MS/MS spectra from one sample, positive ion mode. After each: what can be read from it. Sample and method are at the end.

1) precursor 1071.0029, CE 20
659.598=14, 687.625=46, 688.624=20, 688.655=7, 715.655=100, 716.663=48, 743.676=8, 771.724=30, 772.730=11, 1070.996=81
Unknown. tR 745 s.

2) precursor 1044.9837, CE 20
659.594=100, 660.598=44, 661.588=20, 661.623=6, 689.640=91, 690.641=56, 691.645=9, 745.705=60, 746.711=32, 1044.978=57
Unknown. tR 750 s.

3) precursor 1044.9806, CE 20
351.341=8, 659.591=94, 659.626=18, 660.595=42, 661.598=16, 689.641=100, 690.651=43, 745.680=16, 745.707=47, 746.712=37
Ion formula C67H130NO6+; adduct and structure open. Likely class: Glycerolipids. Confidence 0.99. tR 756 s.
Fragment ions: 689.641 C45H85O4+ | 745.707 C49H93O4+

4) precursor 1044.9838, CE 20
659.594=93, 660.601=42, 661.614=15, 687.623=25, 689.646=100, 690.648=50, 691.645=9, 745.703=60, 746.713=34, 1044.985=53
Best ion formula, uncertain: C67H130NO6+. tR 744 s.
Fragment ions: 659.594 C43H79O4+ | 660.601 C43H80O4+• | 661.614 C43H81O4+ | 689.646 C45H85O4+ | 745.703 C49H93O4+ | 1044.985 C67H130NO6+ (precursor)

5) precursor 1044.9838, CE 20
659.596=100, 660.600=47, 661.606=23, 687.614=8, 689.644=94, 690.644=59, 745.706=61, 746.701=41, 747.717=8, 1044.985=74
Ion formula C67H130NO6+; adduct and structure open. Confidence 0.99. tR 746 s.
Fragment ions: 659.596 C43H79O4+ | 689.644 C45H85O4+ | 690.644 C44H84NO4+ | 745.706 C49H93O4+ | 746.701 C48H92NO4+ | 1044.985 C67H130NO6+ (precursor)

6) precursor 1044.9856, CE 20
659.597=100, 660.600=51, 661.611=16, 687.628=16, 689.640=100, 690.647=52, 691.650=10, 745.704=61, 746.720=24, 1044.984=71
Best ion formula, uncertain: C67H130NO6+. tR 745 s.
Fragment ions: 659.597 C43H79O4+ | 661.611 C43H81O4+ | 687.628 C45H83O4+ | 689.640 C45H85O4+ | 745.704 C49H93O4+ | 1044.984 C67H130NO6+ (precursor)

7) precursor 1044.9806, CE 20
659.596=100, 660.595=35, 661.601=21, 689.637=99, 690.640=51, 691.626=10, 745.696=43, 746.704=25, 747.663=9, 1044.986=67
Ion formula C67H130NO6+; adduct and structure open. Likely class: Glycerolipids. Confidence 0.99. tR 756 s.
Fragment ions: 659.596 C43H79O4+ | 660.595 C42H78NO4+ | 690.640 C44H84NO4+ | 691.626 C44H83O5+ | 745.696 C48H91NO4+• | 746.704 C48H92NO4+ | 1044.986 C67H130NO6+ (precursor)

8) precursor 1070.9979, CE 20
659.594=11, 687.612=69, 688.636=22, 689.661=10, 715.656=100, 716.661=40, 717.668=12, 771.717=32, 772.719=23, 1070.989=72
No annotation. tR 747 s.

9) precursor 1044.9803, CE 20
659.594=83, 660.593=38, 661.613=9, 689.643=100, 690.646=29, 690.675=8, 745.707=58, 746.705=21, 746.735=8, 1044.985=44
Ion formula C67H130NO6+; adduct and structure open. Confidence 0.99. tR 752 s.
Fragment ions: 659.594 C43H79O4+ | 660.593 C42H78NO4+ | 661.613 C43H81O4+ | 689.643 C45H85O4+ | 690.675 C45H88NO3+ | 745.707 C49H93O4+ | 746.705 C48H92NO4+ | 746.735 C49H96NO3+ | 1044.985 C67H130NO6+ (precursor)

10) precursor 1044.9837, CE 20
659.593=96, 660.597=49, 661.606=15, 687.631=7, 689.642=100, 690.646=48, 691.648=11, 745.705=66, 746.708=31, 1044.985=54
Ion formula C67H130NO6+; adduct and structure open. Likely class: Glycerolipids. Confidence 0.99. tR 750 s.
Fragment ions: 659.593 C43H79O4+ | 660.597 C42H78NO4+ | 687.631 C45H83O4+ | 689.642 C45H85O4+ | 745.705 C49H93O4+ | 1044.985 C67H130NO6+ (precursor)

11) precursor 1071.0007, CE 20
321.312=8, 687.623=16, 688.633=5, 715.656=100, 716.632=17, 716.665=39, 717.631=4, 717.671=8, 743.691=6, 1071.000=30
Likely formula C69H128O6 ([M+NH4]+, ion C69H132NO6+). Likely class: Glycerolipids. Confidence 0.97. tR 740 s.
Fragment ions: 715.656 C47H87O4+ | 716.632 C46H84O5+• | 716.665 C47H88O4+• | 743.691 C49H91O4+ | 1071.000 C69H132NO6+ (precursor)

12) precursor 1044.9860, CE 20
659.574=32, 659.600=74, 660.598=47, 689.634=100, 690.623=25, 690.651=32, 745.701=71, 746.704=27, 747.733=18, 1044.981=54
Unassigned. tR 755 s.

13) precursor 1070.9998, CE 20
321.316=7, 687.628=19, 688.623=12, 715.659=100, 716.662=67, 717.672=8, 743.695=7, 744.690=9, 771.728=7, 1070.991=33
Likely formula C69H128O6 ([M+NH4]+, ion C69H132NO6+). Likely class: Glycerolipids. Confidence 0.98. tR 741 s.
Fragment ions: 321.316 C22H41O+ | 687.628 C45H83O4+ | 688.623 C44H82NO4+ | 715.659 C47H87O4+ | 717.672 C47H89O4+ | 743.695 C49H91O4+ | 744.690 C48H90NO4+

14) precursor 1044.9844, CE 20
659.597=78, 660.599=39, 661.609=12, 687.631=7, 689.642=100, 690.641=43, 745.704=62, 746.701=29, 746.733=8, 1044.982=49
Ion formula C67H130NO6+; adduct and structure open. Likely class: Glycerolipids. Confidence 0.99. tR 746 s.
Fragment ions: 659.597 C43H79O4+ | 661.609 C43H81O4+ | 687.631 C45H83O4+ | 689.642 C45H85O4+ | 690.641 C44H84NO4+ | 745.704 C49H93O4+ | 746.701 C48H92NO4+ | 1044.982 C67H130NO6+ (precursor)

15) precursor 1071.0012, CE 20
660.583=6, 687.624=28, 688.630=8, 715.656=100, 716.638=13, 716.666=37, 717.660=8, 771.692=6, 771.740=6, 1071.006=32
Likely formula C69H128O6 ([M+NH4]+, ion C69H132NO6+). Confidence 0.95. tR 742 s.
Fragment ions: 715.656 C47H87O4+ | 716.666 C47H88O4+• | 771.740 C48H99O6+ | 1071.006 C69H132NO6+ (precursor)

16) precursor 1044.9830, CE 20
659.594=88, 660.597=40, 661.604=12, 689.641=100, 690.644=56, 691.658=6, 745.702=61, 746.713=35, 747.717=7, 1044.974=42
Ion formula C67H130NO6+; adduct and structure open. Likely class: Glycerolipids. Confidence 0.99. tR 752 s.
Fragment ions: 659.594 C43H79O4+ | 661.604 C42H79NO4+• | 689.641 C45H85O4+ | 690.644 C44H84NO4+ | 691.658 C45H87O4+

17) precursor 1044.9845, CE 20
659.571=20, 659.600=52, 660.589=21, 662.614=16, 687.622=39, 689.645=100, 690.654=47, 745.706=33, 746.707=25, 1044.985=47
Ion formula C67H130NO6+; adduct and structure open. Confidence 0.91. tR 741 s.
Fragment ions: 659.600 C43H79O4+ | 660.589 C42H78NO4+ | 689.645 C45H85O4+ | 745.706 C49H93O4+ | 1044.985 C67H130NO6+ (precursor)

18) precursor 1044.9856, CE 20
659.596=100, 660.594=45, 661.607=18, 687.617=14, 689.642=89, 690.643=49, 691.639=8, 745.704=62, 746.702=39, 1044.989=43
Ion formula C67H130NO6+; adduct and structure open. Likely class: Glycerolipids. Confidence 0.99. tR 744 s.
Fragment ions: 659.596 C43H79O4+ | 660.594 C42H78NO4+ | 687.617 C44H81NO4+• | 689.642 C45H85O4+ | 690.643 C44H84NO4+ | 745.704 C49H93O4+ | 746.702 C48H92NO4+ | 1044.989 C67H130NO6+ (precursor)

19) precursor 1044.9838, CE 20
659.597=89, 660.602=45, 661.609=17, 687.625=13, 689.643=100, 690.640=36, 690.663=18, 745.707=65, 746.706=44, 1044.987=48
Ion formula C67H130NO6+; adduct and structure open. Likely class: Glycerolipids. Confidence 0.99. tR 745 s.
Fragment ions: 659.597 C43H79O4+ | 660.602 C43H80O4+• | 661.609 C43H81O4+ | 687.625 C45H83O4+ | 689.643 C45H85O4+ | 690.640 C44H84NO4+ | 745.707 C49H93O4+ | 746.706 C48H92NO4+ | 1044.987 C67H130NO6+ (precursor)

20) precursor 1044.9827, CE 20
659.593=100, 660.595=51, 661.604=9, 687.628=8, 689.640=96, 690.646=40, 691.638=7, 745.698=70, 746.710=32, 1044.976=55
No confident match or formula. tR 749 s.

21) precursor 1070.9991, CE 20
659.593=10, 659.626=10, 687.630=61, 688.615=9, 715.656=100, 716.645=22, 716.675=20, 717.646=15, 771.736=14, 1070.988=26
Ion formula C69H132NO6+; adduct and structure open. Likely class: Glycerolipids. Confidence 0.91. tR 746 s.
Fragment ions: 687.630 C45H83O4+ | 715.656 C47H87O4+ | 716.675 C43H90NO6+

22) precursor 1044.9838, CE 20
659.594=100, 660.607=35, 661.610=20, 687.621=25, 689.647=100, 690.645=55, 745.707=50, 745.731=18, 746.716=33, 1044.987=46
Best ion formula, uncertain: C67H130NO6+. tR 744 s.
Fragment ions: 659.594 C43H79O4+ | 660.607 C43H80O4+• | 661.610 C43H81O4+ | 689.647 C45H85O4+ | 745.707 C49H93O4+ | 1044.987 C67H130NO6+ (precursor)

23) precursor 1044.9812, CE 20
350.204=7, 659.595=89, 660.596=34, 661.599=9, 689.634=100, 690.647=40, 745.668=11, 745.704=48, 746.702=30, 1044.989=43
Ion formula C67H130NO6+; adduct and structure open. Likely class: Glycerolipids. Confidence 0.99. tR 754 s.
Fragment ions: 659.595 C43H79O4+ | 689.634 C44H83NO4+• | 745.668 C48H89O5+ | 745.704 C49H93O4+ | 746.702 C48H92NO4+ | 1044.989 C67H130NO6+ (precursor)

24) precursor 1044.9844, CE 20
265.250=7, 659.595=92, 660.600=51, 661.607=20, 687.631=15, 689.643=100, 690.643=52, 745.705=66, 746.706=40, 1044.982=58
Ion formula C67H130NO6+; adduct and structure open. Likely class: Glycerolipids. Confidence 0.99. tR 746 s.
Fragment ions: 659.595 C43H79O4+ | 687.631 C45H83O4+ | 689.643 C45H85O4+ | 690.643 C44H84NO4+ | 745.705 C49H93O4+ | 746.706 C48H92NO4+ | 1044.982 C67H130NO6+ (precursor)

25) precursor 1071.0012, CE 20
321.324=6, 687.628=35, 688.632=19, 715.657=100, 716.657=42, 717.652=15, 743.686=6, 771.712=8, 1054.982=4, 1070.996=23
Ion formula C69H132NO6+; adduct and structure open. Likely class: Glycerolipids. Confidence 0.99. tR 742 s.
Fragment ions: 687.628 C45H83O4+ | 715.657 C47H87O4+ | 716.657 C46H86NO4+ | 1070.996 C69H132NO6+ (precursor)

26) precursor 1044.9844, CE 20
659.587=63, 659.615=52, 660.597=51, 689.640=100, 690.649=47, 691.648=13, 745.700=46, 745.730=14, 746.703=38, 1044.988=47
Ion formula C67H130NO6+; adduct and structure open. Likely class: Glycerolipids. Confidence 0.97. tR 755 s.
Fragment ions: 659.587 C42H77NO4+• | 659.615 C40H83O6+ | 689.640 C45H85O4+ | 746.703 C48H92NO4+ | 1044.988 C67H130NO6+ (precursor)

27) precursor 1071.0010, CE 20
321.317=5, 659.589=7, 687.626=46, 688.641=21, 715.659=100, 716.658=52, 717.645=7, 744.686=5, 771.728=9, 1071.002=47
Ion formula C69H132NO6+; adduct and structure open. Confidence 0.99. tR 745 s.
Fragment ions: 321.317 C22H41O+ | 687.626 C45H83O4+ | 688.641 C45H84O4+• | 715.659 C47H87O4+ | 716.658 C46H86NO4+ | 744.686 C48H90NO4+ | 1071.002 C69H132NO6+ (precursor)

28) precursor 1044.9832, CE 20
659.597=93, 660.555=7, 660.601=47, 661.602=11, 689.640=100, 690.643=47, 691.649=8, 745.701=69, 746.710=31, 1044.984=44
Ion formula C67H130NO6+; adduct and structure open. Likely class: Glycerolipids. Confidence 0.99. tR 753 s.
Fragment ions: 659.597 C43H79O4+ | 689.640 C45H85O4+ | 1044.984 C67H130NO6+ (precursor)

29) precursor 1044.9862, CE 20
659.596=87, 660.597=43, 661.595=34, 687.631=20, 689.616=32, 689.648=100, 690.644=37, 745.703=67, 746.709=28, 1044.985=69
Ion formula C67H130NO6+; adduct and structure open. Likely class: Glycerolipids. Confidence 0.99. tR 743 s.
Fragment ions: 659.596 C43H79O4+ | 687.631 C45H83O4+ | 689.648 C45H85O4+ | 745.703 C49H93O4+ | 1044.985 C67H130NO6+ (precursor)

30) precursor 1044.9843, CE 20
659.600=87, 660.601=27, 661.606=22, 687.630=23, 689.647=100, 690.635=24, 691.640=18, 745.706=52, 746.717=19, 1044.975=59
Unknown. tR 742 s.

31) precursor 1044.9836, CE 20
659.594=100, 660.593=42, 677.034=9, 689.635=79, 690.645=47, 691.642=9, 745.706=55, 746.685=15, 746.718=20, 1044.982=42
Ion formula C67H130NO6+; adduct and structure open. Likely class: Glycerolipids. Confidence 0.99. tR 754 s.
Fragment ions: 659.594 C43H79O4+ | 660.593 C42H78NO4+ | 689.635 C44H83NO4+• | 745.706 C49H93O4+ | 1044.982 C67H130NO6+ (precursor)

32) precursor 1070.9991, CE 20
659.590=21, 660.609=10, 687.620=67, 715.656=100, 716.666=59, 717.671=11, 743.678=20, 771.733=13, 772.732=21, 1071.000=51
Ion formula C69H132NO6+; adduct and structure open. Likely class: Glycerolipids. Confidence 0.99. tR 747 s.
Fragment ions: 687.620 C44H81NO4+• | 715.656 C47H87O4+ | 716.666 C47H88O4+• | 743.678 C48H89NO4+• | 772.732 C51H96O4+• | 1071.000 C69H132NO6+ (precursor)

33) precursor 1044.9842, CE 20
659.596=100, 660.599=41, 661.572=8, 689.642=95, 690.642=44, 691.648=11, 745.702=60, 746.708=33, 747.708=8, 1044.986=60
Ion formula C67H130NO6+; adduct and structure open. Likely class: Glycerolipids. Confidence 0.99. tR 750 s.
Fragment ions: 659.596 C43H79O4+ | 689.642 C45H85O4+ | 690.642 C44H84NO4+ | 1044.986 C67H130NO6+ (precursor)

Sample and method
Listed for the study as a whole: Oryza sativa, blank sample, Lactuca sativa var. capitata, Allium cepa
Mass spectrometer: Waters Xevo G2 Q-Tof
Sample: organism: Brassica napus; tissue: seed
Study: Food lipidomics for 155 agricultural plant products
